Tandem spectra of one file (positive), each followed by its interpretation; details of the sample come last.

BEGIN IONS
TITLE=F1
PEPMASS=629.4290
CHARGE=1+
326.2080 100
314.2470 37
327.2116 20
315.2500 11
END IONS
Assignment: Ion formula C38H58N2NaO4+; adduct and structure open. Confidence 0.94. Retention time: 764 s.
Peak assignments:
314.2470: C21H32NO+
326.2080: C19H29NNaO2+

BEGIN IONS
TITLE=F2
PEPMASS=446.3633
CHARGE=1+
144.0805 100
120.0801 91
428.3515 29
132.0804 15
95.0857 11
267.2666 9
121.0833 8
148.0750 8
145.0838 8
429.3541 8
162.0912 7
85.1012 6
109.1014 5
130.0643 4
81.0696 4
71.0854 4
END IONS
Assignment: Likely formula C28H47NO3 ([M+H]+, ion C28H48NO3+). Confidence 0.78. Retention time: 1155 s.
Peak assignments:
81.0696: C6H9+
85.1012: C6H13+
95.0857: C7H11+
109.1014: C8H13+
120.0801: C8H10N+
130.0643: C9H8N+
132.0804: C9H10N+
144.0805: C10H10N+
148.0750: C9H10NO+
162.0912: C10H12NO+
267.2666: C18H35O+
428.3515: C28H46NO2+

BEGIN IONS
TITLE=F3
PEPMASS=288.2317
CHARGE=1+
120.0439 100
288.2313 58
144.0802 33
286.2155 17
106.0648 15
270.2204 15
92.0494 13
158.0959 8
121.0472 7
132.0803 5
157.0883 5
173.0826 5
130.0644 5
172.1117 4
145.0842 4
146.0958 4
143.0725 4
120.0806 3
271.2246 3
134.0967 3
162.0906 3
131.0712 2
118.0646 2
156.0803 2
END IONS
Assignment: Ion formula C19H30NO+; adduct and structure open. Confidence 0.99. Retention time: 806 s.
Peak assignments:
92.0494: C6H6N+
106.0648: C7H8N+
120.0439: C7H6NO+
130.0644: C9H8N+
132.0803: C9H10N+
144.0802: C10H10N+
158.0959: C11H12N+
172.1117: C12H14N+
270.2204: C19H28N+
288.2313: precursor

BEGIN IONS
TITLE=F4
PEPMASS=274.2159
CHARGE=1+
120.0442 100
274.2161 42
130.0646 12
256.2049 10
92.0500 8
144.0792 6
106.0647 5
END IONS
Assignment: Ion formula C18H28NO+; adduct and structure open. Confidence 0.99. Retention time: 912 s.
Peak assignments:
92.0500: C6H6N+
106.0647: C7H8N+
120.0442: C7H6NO+
130.0646: C9H8N+
256.2049: C18H26N+
274.2161: precursor

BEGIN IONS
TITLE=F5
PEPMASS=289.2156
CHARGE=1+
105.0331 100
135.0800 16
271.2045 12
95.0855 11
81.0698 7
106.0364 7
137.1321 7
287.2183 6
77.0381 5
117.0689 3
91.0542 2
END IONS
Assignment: Likely formula C19H28O2 ([M+H]+, ion C19H29O2+). Confidence 0.96. Retention time: 793 s.
Peak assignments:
77.0381: C6H5+
81.0698: C6H9+
95.0855: C7H11+
105.0331: C7H5O+
135.0800: C9H11O+
137.1321: C10H17+
271.2045: C19H27O+
Structure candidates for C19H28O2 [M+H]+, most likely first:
0.10 2-methyl-1-phenyldodecane-1,3-dione, CCCCCCCCCC(=O)C(C)C(=O)c1ccccc1
0.90 something else

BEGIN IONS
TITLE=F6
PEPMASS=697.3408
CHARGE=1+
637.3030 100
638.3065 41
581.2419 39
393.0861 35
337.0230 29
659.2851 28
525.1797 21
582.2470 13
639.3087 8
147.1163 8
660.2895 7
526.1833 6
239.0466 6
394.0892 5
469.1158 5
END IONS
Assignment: Ion C38H43F2N8O3+; neutral C38H42F2N8O3, RDBE 21; structure open. Retention time: 925 s.
Peak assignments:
147.1163: C11H15+
393.0861: C17H10FN8O3+
469.1158: C23H14FN8O3+
525.1797: C27H22FN8O3+
581.2419: C31H30FN8O3+
637.3030: C35H38FN8O3+

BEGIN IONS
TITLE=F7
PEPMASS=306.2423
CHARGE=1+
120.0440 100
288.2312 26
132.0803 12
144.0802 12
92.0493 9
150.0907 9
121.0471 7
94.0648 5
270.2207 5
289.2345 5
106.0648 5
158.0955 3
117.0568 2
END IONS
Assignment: Ion formula C19H32NO2+; adduct and structure open. Confidence 1.00. Retention time: 804 s.
Peak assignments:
92.0493: C6H6N+
94.0648: C6H8N+
106.0648: C7H8N+
120.0440: C7H6NO+
132.0803: C9H10N+
144.0802: C10H10N+
150.0907: C9H12NO+
270.2207: C19H28N+
288.2312: C19H30NO+

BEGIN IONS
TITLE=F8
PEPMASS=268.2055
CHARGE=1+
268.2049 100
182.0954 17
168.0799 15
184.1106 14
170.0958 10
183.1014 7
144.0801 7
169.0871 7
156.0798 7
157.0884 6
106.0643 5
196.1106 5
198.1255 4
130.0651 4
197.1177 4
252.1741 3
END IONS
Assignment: Ion formula C19H26N+; adduct and structure open. Confidence 0.98. Retention time: 774 s.
Peak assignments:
106.0643: C7H8N+
130.0651: C9H8N+
144.0801: C10H10N+
156.0798: C11H10N+
157.0884: C11H11N+•
168.0799: C12H10N+
170.0958: C12H12N+
182.0954: C13H12N+
184.1106: C13H14N+
196.1106: C14H14N+
252.1741: C18H22N+
268.2049: precursor

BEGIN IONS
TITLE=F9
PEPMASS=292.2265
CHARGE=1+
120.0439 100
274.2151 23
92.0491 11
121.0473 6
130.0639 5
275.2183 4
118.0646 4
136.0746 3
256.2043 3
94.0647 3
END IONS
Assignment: Likely formula C18H29NO2 ([M+H]+, ion C18H30NO2+). Class: Organooxygen compounds. Confidence 0.99. Retention time: 768 s.
Peak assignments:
92.0491: C6H6N+
120.0439: C7H6NO+
130.0639: C9H8N+
274.2151: C18H28NO+
Structure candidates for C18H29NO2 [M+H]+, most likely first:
0.20 CCCCCCCCCC(O)CC(=O)c1ccccc1N (in silico)
0.80 something else

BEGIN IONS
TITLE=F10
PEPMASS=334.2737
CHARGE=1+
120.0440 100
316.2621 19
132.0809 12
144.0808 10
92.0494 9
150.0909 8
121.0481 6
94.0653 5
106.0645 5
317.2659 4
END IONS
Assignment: Likely formula C21H35NO2 ([M+H]+, ion C21H36NO2+). Confidence 0.98. Retention time: 900 s.
Peak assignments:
92.0494: C6H6N+
94.0653: C6H8N+
106.0645: C7H8N+
120.0440: C7H6NO+
132.0809: C9H10N+
144.0808: C10H10N+
150.0909: C9H12NO+
316.2621: C21H34NO+

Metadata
Sample origin: Burkholderia
MS platform: impact
Preparation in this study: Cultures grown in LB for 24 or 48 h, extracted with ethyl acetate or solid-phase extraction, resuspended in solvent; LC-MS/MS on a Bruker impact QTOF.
Sample metadata: time: 48 h; extract: ethyl acetate; medium: LB; strain: Burkholderia ambifaria H14274
Study: Burkholderia trimethoprim LB
Repository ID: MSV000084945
